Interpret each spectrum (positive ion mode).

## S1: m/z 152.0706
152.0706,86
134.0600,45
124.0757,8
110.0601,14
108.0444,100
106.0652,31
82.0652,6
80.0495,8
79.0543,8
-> Ion formula C8H10NO2+; adduct and structure open. May be an in-source fragment. Estimated probability 1.00. RT 8.9 min.
Peak assignments: 79.0543 = C6H7+ | 80.0495 = C5H6N+ | 82.0652 = C5H8N+ | 106.0652 = C7H8N+ | 108.0444 = C6H6NO+ | 110.0601 = C6H8NO+ | 124.0757 = C7H10NO+ | 134.0600 = C8H8NO+ | 152.0706 = precursor

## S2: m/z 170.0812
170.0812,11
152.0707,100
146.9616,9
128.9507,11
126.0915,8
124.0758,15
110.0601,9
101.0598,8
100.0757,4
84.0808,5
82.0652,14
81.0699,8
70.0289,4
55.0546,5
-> Ion C8H12NO3+, likely [M+H]+ of C8H11NO3; structure open. Estimated probability 0.81. RT 8.9 min.
Peak assignments: 55.0546 = C4H7+ | 70.0289 = C3H4NO+ | 81.0699 = C6H9+ | 82.0652 = C5H8N+ | 84.0808 = C5H10N+ | 100.0757 = C5H10NO+ | 101.0598 = C5H9O2+ | 110.0601 = C6H8NO+ | 124.0758 = C7H10NO+ | 126.0915 = C7H12NO+ | 152.0707 = C8H10NO2+ | 170.0812 = precursor

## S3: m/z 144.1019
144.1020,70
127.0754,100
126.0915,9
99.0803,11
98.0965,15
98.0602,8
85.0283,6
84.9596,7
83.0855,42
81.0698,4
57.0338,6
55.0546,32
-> Ion formula C7H14NO2+; adduct and structure open. Estimated probability 0.95. RT 9.4 min.
Peak assignments: 55.0546 = C4H7+ | 57.0338 = C3H5O+ | 81.0698 = C6H9+ | 83.0855 = C6H11+ | 85.0283 = C4H5O2+ | 98.0602 = C5H8NO+ | 98.0965 = C6H12N+ | 99.0803 = C6H11O+ | 126.0915 = C7H12NO+ | 127.0754 = C7H11O2+ | 144.1020 = precursor

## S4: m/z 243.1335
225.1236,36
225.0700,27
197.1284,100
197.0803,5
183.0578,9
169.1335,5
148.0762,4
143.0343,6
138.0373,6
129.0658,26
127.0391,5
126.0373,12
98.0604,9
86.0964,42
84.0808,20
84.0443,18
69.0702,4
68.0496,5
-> Ion C11H19N2O4+, likely [M+H]+ of C11H18N2O4; structure open. Estimated probability 0.78. RT 8.9 min.
Peak assignments: 68.0496 = C4H6N+ | 69.0702 = C5H9+ | 84.0443 = C4H6NO+ | 84.0808 = C5H10N+ | 86.0964 = C5H12N+ | 98.0604 = C5H8NO+ | 129.0658 = C5H9N2O2+ | 143.0343 = C6H7O4+ | 148.0762 = C9H10NO+ | 169.1335 = C9H17N2O+ | 197.0803 = C10H13O4+ | 197.1284 = C10H17N2O2+ | 225.1236 = C11H17N2O3+
Ranked candidates for C11H18N2O4 [M+H]+: 3-(5-butan-2-yl-3,6-dioxopiperazin-2-yl)propanoic acid, CCC(C)C1NC(=O)C(CCC(=O)O)NC1=O 5% | PyroglutamylIsoleucine, CCC(C)C(NC(=O)C1CCC(=O)N1)C(=O)O 5% | Pyroglutamylleucine, CC(C)CC(NC(=O)C1CCC(=O)N1)C(=O)O 5% | other 85%

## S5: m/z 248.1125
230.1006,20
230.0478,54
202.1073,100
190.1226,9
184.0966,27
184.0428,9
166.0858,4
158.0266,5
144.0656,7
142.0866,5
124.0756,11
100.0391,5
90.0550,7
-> Ion C10H18NO6+, likely [M+H]+ of C10H17NO6; structure open. Class: Carboxylic acids and derivatives. Estimated probability 0.98. RT 8.9 min.
Peak assignments: 90.0550 = C3H8NO2+ | 100.0391 = C4H6NO2+ | 124.0756 = C7H10NO+ | 142.0866 = C7H12NO2+ | 144.0656 = C6H10NO3+ | 166.0858 = C9H12NO2+ | 184.0966 = C9H14NO3+ | 202.1073 = C9H16NO4+
Ranked candidates for C10H17NO6 [M+H]+: CC(C)(CO)C(O)C(=O)NCCC(=O)OC=O 18% | CC(C)(COC=O)C(O)C(=O)NCCC(=O)O (in silico) 5% | other 77%

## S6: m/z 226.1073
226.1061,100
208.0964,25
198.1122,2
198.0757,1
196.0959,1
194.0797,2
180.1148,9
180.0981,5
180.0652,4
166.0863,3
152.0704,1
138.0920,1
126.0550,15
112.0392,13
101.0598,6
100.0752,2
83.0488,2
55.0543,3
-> Ion C11H16NO4+, likely [M+H]+ of C11H15NO4; structure open. Estimated probability 0.84. RT 8.8 min.
Peak assignments: 55.0543 = C4H7+ | 83.0488 = C5H7O+ | 100.0752 = C5H10NO+ | 101.0598 = C5H9O2+ | 112.0392 = C5H6NO2+ | 126.0550 = C6H8NO2+ | 138.0920 = C8H12NO+ | 152.0704 = C8H10NO2+ | 166.0863 = C9H12NO2+ | 180.0652 = C9H10NO3+ | 196.0959 = C10H14NO3+ | 198.0757 = C9H12NO4+ | 198.1122 = C10H16NO3+ | 208.0964 = C11H14NO3+ | 226.1061 = precursor

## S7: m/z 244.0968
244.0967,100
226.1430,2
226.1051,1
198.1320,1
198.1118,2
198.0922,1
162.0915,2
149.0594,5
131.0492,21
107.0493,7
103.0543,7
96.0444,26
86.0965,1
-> Ion formula C14H14NO3+; adduct and structure open. Estimated probability 0.94. RT 9.3 min.
Peak assignments: 96.0444 = C5H6NO+ | 103.0543 = C8H7+ | 107.0493 = C7H7O+ | 131.0492 = C9H7O+ | 149.0594 = C9H9O2+ | 162.0915 = C10H12NO+ | 198.0922 = C13H12NO+ | 244.0967 = precursor
Ranked candidates for C14H14NO3 [M]+: 2-(3-hydroxypyridin-1-ium-1-yl)-3-phenylpropanoate, O=C(O)C(Cc1ccccc1)[n+]1cccc(O)c1 30% | other 70%

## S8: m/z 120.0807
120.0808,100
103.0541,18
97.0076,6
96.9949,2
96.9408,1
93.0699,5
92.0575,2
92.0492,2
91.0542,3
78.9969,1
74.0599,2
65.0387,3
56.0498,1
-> Ion formula C8H10N+; adduct and structure open. Class: Organonitrogen compounds. Estimated probability 1.00. RT 8.9 min.
Peak assignments: 56.0498 = C3H6N+ | 65.0387 = C5H5+ | 91.0542 = C7H7+ | 92.0492 = C6H6N+ | 93.0699 = C7H9+ | 103.0541 = C8H7+ | 120.0808 = precursor

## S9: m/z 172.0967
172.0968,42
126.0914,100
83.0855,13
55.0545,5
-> Ion C8H14NO3+, likely [M+H]+ of C8H13NO3; structure open. Class: Carboxylic acids and derivatives. Estimated probability 0.91. RT 9.4 min.
Peak assignments: 55.0545 = C4H7+ | 83.0855 = C6H11+ | 126.0914 = C7H12NO+ | 172.0968 = precursor

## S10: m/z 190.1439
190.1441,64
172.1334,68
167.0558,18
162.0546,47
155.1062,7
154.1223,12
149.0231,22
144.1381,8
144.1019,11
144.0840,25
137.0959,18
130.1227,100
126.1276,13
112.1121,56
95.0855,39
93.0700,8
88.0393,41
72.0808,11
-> Ion C9H20NO3+, likely [M+H]+ of C9H19NO3; structure open. Class: Carboxylic acids and derivatives. Estimated probability 0.96. RT 9.0 min.
Peak assignments: 72.0808 = C4H10N+ | 88.0393 = C3H6NO2+ | 93.0700 = C7H9+ | 95.0855 = C7H11+ | 112.1121 = C7H14N+ | 126.1276 = C8H16N+ | 130.1227 = C7H16NO+ | 137.0959 = C9H13O+ | 144.1019 = C7H14NO2+ | 144.1381 = C8H18NO+ | 154.1223 = C9H16NO+ | 155.1062 = C9H15O2+ | 172.1334 = C9H18NO2+ | 190.1441 = precursor
Ranked candidates for C9H19NO3 [M+H]+: CCCCCC(O)C(N)CC(=O)O (in silico) 12% | CCCCC(O)CC(N)CC(=O)O (in silico) 5% | other 83%

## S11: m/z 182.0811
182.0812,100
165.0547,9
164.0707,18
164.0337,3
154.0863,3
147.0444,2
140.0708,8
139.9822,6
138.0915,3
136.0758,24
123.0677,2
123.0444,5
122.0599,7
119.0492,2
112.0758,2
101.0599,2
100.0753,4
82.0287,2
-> Ion formula C9H12NO3+; adduct and structure open. Estimated probability 1.00. RT 9.2 min.
Peak assignments: 82.0287 = C4H4NO+ | 100.0753 = C5H10NO+ | 101.0599 = C5H9O2+ | 112.0758 = C6H10NO+ | 119.0492 = C8H7O+ | 122.0599 = C7H8NO+ | 123.0444 = C7H7O2+ | 136.0758 = C8H10NO+ | 138.0915 = C8H12NO+ | 140.0708 = C7H10NO2+ | 147.0444 = C9H7O2+ | 154.0863 = C8H12NO2+ | 164.0707 = C9H10NO2+ | 165.0547 = C9H9O3+ | 182.0812 = precursor

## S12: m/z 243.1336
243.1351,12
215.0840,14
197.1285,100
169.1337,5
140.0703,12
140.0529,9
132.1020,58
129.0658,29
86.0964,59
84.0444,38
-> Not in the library, but it fragments like Pyroglutamylvaline (CC(C)C(NC(=O)C1CCC(=O)N1)C(=O)O) offset by +14.0157 = +CH2. So [M+H]+ of C11H18N2O4. Most simply one more CH2 (methylated form or homolog), position undetermined. The link is tentative. RT 9.3 min.
Peak assignments: 84.0444 = C4H6NO+ | 86.0964 = C5H12N+ | 129.0658 = C5H9N2O2+ | 132.1020 = C6H14NO2+ | 169.1337 = C9H17N2O+ | 197.1285 = C10H17N2O2+ | 243.1351 = precursor

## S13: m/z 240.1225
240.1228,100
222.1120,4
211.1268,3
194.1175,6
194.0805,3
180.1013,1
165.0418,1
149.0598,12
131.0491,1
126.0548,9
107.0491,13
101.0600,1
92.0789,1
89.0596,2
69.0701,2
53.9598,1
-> Ion C12H18NO4+, likely [M+H]+ of C12H17NO4; structure open. Class: Carboxylic acids and derivatives. Estimated probability 0.94. RT 9.3 min.
Peak assignments: 69.0701 = C5H9+ | 89.0596 = C4H9O2+ | 101.0600 = C5H9O2+ | 107.0491 = C7H7O+ | 126.0548 = C6H8NO2+ | 131.0491 = C9H7O+ | 149.0598 = C9H9O2+ | 165.0418 = C8H7NO3+• | 180.1013 = C10H14NO2+ | 194.0805 = C10H12NO3+ | 194.1175 = C11H16NO2+ | 222.1120 = C12H16NO3+ | 240.1228 = precursor

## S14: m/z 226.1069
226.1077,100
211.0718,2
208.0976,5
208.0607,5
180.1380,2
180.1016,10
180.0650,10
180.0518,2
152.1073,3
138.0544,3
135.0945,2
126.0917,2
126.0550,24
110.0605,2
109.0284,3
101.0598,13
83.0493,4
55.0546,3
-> Ion C11H16NO4+, likely [M+H]+ of C11H15NO4; structure open. Estimated probability 0.90. RT 9.4 min.
Peak assignments: 55.0546 = C4H7+ | 83.0493 = C5H7O+ | 101.0598 = C5H9O2+ | 109.0284 = C6H5O2+ | 110.0605 = C6H8NO+ | 126.0550 = C6H8NO2+ | 126.0917 = C7H12NO+ | 138.0544 = C7H8NO2+ | 152.1073 = C9H14NO+ | 180.0650 = C9H10NO3+ | 180.1016 = C10H14NO2+ | 208.0976 = C11H14NO3+ | 226.1077 = precursor
Ranked candidates for C11H15NO4 [M+H]+: 5-(3-hydroxy-2-methyl-4-oxo-1-pyridinyl)pentanoic acid, Cc1c(O)c(=O)ccn1CCCCC(=O)O 4% | Cc1cc(O)cc(=O)n1CCCCC(=O)O (in silico) 4% | 4-(3,4-dimethyl-2,5-dioxopyrrol-1-yl)pentanoic acid, CC1=C(C)C(=O)N(C(C)CCC(=O)O)C1=O 3% | other 89%

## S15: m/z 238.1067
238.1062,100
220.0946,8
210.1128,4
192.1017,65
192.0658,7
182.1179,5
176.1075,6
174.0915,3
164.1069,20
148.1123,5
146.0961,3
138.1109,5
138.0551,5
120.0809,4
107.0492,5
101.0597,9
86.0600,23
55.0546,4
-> Ion C12H16NO4+, likely [M+H]+ of C12H15NO4; structure open. Estimated probability 0.84. RT 8.8 min.
Peak assignments: 55.0546 = C4H7+ | 86.0600 = C4H8NO+ | 101.0597 = C5H9O2+ | 107.0492 = C7H7O+ | 120.0809 = C8H10N+ | 138.0551 = C7H8NO2+ | 146.0961 = C10H12N+ | 148.1123 = C10H14N+ | 164.1069 = C10H14NO+ | 174.0915 = C11H12NO+ | 176.1075 = C11H14NO+ | 182.1179 = C10H16NO2+ | 192.0658 = C10H10NO3+ | 192.1017 = C11H14NO2+ | 210.1128 = C11H16NO3+ | 238.1062 = precursor

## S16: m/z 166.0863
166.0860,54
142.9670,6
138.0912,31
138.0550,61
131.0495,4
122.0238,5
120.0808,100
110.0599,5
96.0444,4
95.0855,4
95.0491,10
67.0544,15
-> Ion formula C9H12NO2+; adduct and structure open. Estimated probability 1.00. RT 8.9 min.
Peak assignments: 67.0544 = C5H7+ | 95.0491 = C6H7O+ | 95.0855 = C7H11+ | 96.0444 = C5H6NO+ | 110.0599 = C6H8NO+ | 120.0808 = C8H10N+ | 122.0238 = C6H4NO2+ | 131.0495 = C9H7O+ | 138.0550 = C7H8NO2+ | 138.0912 = C8H12NO+ | 166.0860 = precursor

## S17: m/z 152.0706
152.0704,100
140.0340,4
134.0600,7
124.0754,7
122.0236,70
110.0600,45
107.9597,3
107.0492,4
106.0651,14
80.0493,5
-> Ion formula C8H10NO2+; adduct and structure open. Estimated probability 0.99. RT 9.2 min.
Peak assignments: 80.0493 = C5H6N+ | 106.0651 = C7H8N+ | 107.0492 = C7H7O+ | 110.0600 = C6H8NO+ | 122.0236 = C6H4NO2+ | 124.0754 = C7H10NO+ | 134.0600 = C8H8NO+ | 152.0704 = precursor

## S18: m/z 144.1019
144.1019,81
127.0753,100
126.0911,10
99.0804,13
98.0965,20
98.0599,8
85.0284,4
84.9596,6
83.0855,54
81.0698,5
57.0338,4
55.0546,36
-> Ion formula C7H14NO2+; adduct and structure open. Estimated probability 0.95. RT 9.3 min.
Peak assignments: 55.0546 = C4H7+ | 57.0338 = C3H5O+ | 81.0698 = C6H9+ | 83.0855 = C6H11+ | 85.0284 = C4H5O2+ | 98.0599 = C5H8NO+ | 98.0965 = C6H12N+ | 99.0804 = C6H11O+ | 126.0911 = C7H12NO+ | 127.0753 = C7H11O2+ | 144.1019 = precursor

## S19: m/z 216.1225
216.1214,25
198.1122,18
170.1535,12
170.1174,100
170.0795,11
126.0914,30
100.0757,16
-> Ion C10H18NO4+, likely [M+H]+ of C10H17NO4; structure open. Class: Carboxylic acids and derivatives. Estimated probability 0.89. RT 8.8 min.
Peak assignments: 100.0757 = C5H10NO+ | 126.0914 = C7H12NO+ | 170.1174 = C9H16NO2+ | 198.1122 = C10H16NO3+ | 216.1214 = precursor

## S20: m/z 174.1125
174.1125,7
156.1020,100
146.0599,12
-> Ion C8H16NO3+, likely [M+H]+ of C8H15NO3; structure open. Estimated probability 0.85. RT 9.0 min.
Peak assignments: 156.1020 = C8H14NO2+ | 174.1125 = precursor

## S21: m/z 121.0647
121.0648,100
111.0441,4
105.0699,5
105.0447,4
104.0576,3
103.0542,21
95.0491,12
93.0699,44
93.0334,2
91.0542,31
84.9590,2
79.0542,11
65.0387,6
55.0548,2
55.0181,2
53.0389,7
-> Ion formula C8H9O+; adduct and structure open. Class: Benzene and substituted derivatives. Estimated probability 1.00. RT 9.0 min.
Peak assignments: 53.0389 = C4H5+ | 55.0181 = C3H3O+ | 55.0548 = C4H7+ | 65.0387 = C5H5+ | 79.0542 = C6H7+ | 91.0542 = C7H7+ | 93.0334 = C6H5O+ | 93.0699 = C7H9+ | 95.0491 = C6H7O+ | 103.0542 = C8H7+ | 121.0648 = precursor

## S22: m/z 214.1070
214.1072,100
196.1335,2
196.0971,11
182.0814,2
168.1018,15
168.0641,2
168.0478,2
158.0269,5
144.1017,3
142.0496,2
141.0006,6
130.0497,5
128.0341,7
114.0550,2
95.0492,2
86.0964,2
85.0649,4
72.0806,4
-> Ion formula C10H16NO4+; adduct and structure open. Class: Carboxylic acids and derivatives. Estimated probability 0.99. RT 8.9 min.
Peak assignments: 72.0806 = C4H10N+ | 85.0649 = C5H9O+ | 86.0964 = C5H12N+ | 95.0492 = C6H7O+ | 114.0550 = C5H8NO2+ | 128.0341 = C5H6NO3+ | 130.0497 = C5H8NO3+ | 142.0496 = C6H8NO3+ | 144.1017 = C7H14NO2+ | 168.1018 = C9H14NO2+ | 182.0814 = C9H12NO3+ | 196.0971 = C10H14NO3+ | 214.1072 = precursor

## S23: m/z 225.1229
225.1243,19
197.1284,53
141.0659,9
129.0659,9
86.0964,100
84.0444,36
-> Ion formula C11H17N2O3+; adduct and structure open. Class: Carboxylic acids and derivatives. Estimated probability 1.00. RT 9.0 min.
Peak assignments: 84.0444 = C4H6NO+ | 86.0964 = C5H12N+ | 129.0659 = C5H9N2O2+ | 141.0659 = C6H9N2O2+ | 197.1284 = C10H17N2O2+ | 225.1243 = precursor

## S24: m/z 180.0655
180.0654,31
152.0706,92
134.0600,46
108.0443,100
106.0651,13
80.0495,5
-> Ion formula C9H10NO3+; adduct and structure open. Estimated probability 1.00. RT 8.9 min.
Peak assignments: 80.0495 = C5H6N+ | 106.0651 = C7H8N+ | 108.0443 = C6H6NO+ | 134.0600 = C8H8NO+ | 152.0706 = C8H10NO2+ | 180.0654 = precursor
Ranked candidates: 2-[2-formyl-5-(hydroxymethyl)pyrrol-1-yl]propanoic acid, CC(C(=O)O)n1c(C=O)ccc1CO as [M+H-H2O]+ (in silico) 17% | CC1C(=O)OCc2ccc(C=O)n21 as [M+H]+ 4% | other 79%

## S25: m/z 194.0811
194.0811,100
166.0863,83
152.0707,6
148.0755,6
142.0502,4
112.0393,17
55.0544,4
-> Ion formula C10H12NO3+; adduct and structure open. Estimated probability 0.99. RT 9.2 min.
Peak assignments: 55.0544 = C4H7+ | 112.0393 = C5H6NO2+ | 142.0502 = C6H8NO3+ | 148.0755 = C9H10NO+ | 152.0707 = C8H10NO2+ | 166.0863 = C9H12NO2+ | 194.0811 = precursor

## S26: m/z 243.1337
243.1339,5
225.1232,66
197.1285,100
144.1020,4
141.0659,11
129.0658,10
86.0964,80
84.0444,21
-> Ion C11H19N2O4+, likely [M+H]+ of C11H18N2O4; structure open. Class: Carboxylic acids and derivatives. Estimated probability 0.84. RT 9.0 min.
Peak assignments: 84.0444 = C4H6NO+ | 86.0964 = C5H12N+ | 129.0658 = C5H9N2O2+ | 141.0659 = C6H9N2O2+ | 144.1020 = C7H14NO2+ | 197.1285 = C10H17N2O2+ | 225.1232 = C11H17N2O3+ | 243.1339 = precursor
Ranked candidates for C11H18N2O4 [M+H]+: 3-(5-butan-2-yl-3,6-dioxopiperazin-2-yl)propanoic acid, CCC(C)C1NC(=O)C(CCC(=O)O)NC1=O 6% | PyroglutamylIsoleucine, CCC(C)C(NC(=O)C1CCC(=O)N1)C(=O)O 6% | Pyroglutamylleucine, CC(C)CC(NC(=O)C1CCC(=O)N1)C(=O)O 5% | other 83%

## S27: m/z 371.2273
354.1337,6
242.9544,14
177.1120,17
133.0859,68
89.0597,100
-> C16H34O9, seen as [M+H]+; assigned to Octaethylene glycol, OCCOCCOCCOCCOCCOCCOCCOCCO. Class: Organooxygen compounds. Estimated probability 0.90. RT 9.5 min.
Peak assignments: 89.0597 = C4H9O2+ from *CCOCCO | 133.0859 = C6H13O3+ from *CCOCCOCCO | 177.1120 = C8H17O4+ from *CCOCCOCCOCCO
Ranked candidates for C16H34O9 [M+H]+: Octaethylene glycol, OCCOCCOCCOCCOCCOCCOCCOCCO 90% | other 10%

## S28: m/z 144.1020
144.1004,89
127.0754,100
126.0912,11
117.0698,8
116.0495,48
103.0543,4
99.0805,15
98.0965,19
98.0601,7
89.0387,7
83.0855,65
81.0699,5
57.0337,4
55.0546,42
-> Ion formula C7H14NO2+; adduct and structure open. Estimated probability 0.95. RT 8.9 min.
Peak assignments: 55.0546 = C4H7+ | 57.0337 = C3H5O+ | 81.0699 = C6H9+ | 83.0855 = C6H11+ | 98.0601 = C5H8NO+ | 98.0965 = C6H12N+ | 99.0805 = C6H11O+ | 126.0912 = C7H12NO+ | 127.0754 = C7H11O2+ | 144.1004 = precursor

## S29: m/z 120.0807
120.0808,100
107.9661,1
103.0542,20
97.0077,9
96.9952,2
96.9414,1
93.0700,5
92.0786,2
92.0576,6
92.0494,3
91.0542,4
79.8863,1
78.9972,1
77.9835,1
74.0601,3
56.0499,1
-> Ion formula C8H10N+; adduct and structure open. Estimated probability 1.00. RT 9.4 min.
Peak assignments: 56.0499 = C3H6N+ | 91.0542 = C7H7+ | 92.0494 = C6H6N+ | 93.0700 = C7H9+ | 103.0542 = C8H7+ | 120.0808 = precursor

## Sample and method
Organism: Homo sapiens
Method: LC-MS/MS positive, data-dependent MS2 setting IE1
Material: stool
Treatment: vegan diet
Extract: lyophilized
Data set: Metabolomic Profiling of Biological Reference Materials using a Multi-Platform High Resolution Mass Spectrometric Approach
